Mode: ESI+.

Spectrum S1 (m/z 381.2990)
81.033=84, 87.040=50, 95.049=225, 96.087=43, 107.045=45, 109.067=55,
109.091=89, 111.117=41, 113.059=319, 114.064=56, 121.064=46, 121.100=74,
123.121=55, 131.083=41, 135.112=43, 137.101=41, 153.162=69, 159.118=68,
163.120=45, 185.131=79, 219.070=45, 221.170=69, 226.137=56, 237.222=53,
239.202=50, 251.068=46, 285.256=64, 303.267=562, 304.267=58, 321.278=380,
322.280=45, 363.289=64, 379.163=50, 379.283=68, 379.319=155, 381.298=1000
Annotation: The ion is C23H41O4+. Retention 7.5 min.

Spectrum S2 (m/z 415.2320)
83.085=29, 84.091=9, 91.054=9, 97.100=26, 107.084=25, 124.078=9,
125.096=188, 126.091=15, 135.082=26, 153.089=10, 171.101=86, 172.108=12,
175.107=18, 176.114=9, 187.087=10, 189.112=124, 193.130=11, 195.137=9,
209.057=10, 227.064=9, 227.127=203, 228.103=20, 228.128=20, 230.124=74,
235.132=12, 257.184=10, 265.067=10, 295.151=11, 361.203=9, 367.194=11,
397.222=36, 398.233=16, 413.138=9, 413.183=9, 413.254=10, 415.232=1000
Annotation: The ion is C21H35O8+. Possibly formed in the source. Retention 4.2 min.

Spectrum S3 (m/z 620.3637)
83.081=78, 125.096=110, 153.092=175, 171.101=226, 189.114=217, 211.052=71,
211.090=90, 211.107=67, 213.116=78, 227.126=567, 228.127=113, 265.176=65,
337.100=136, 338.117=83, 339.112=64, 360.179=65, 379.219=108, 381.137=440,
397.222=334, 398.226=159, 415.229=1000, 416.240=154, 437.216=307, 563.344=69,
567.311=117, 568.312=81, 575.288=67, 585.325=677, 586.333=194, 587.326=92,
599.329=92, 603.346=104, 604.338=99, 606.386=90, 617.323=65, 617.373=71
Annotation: The ion is C30H54NO12+. Retention 5.1 min.

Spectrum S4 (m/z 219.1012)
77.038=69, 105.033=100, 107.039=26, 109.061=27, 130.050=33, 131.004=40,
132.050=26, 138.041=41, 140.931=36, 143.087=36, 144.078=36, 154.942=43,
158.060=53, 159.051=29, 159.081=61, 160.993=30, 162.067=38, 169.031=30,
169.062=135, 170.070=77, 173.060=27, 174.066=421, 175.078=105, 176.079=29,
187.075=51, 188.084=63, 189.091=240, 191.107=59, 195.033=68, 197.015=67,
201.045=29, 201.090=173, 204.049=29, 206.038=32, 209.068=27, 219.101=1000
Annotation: Fragment formulas: 201.090 C13H13O2+, 189.091 C12H13O2+. The ion is C13H15O3+. Retention 2.6 min.

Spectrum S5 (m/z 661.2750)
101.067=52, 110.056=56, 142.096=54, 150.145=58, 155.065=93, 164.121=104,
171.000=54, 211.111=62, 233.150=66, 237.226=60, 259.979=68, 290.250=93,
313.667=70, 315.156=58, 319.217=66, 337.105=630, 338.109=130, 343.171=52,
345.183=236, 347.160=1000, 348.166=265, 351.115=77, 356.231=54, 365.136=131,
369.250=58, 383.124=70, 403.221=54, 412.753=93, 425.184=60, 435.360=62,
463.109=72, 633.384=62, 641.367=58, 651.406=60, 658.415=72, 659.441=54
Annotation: Level 4: C32H39F3N6O4S | [M+H]+. Retention 5.8 min.

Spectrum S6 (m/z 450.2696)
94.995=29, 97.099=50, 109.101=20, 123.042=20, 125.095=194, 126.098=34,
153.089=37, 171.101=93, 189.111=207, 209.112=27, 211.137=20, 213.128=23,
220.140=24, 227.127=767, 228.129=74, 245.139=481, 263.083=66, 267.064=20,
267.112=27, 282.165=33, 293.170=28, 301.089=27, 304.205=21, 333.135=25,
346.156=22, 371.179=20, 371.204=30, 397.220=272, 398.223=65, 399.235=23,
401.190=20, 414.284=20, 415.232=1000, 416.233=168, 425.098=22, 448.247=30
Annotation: The ion is C21H40NO9+. Likely class: Glycerolipids. Retention 4.2 min.

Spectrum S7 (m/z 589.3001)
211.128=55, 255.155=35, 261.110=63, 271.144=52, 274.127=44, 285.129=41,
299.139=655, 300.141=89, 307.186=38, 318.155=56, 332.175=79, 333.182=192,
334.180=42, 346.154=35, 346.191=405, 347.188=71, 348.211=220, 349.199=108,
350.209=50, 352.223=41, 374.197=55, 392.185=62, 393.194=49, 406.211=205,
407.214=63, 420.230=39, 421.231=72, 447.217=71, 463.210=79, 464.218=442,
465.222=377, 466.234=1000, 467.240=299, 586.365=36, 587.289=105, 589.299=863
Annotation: C33H41N4O6+; most likely C33H40N4O6 as [M+H]+. No structure assigned. Likely class: Tetrapyrroles and derivatives. Retention 4.0 min.
Structure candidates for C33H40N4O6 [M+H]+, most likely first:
CC=C1C(=CC2=NC(=Cc3[nH]c(CC4NC(=O)C(CC)=C4C)c(C)c3CCC(=O)O)C(CCC(=O)O)=C2C)NC(=O)C1C (in silico) (0.12)
something else (0.88)

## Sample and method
Organism: Homo sapiens
Acquired on: maXis
Material: feces
Study: Danone fermentation study
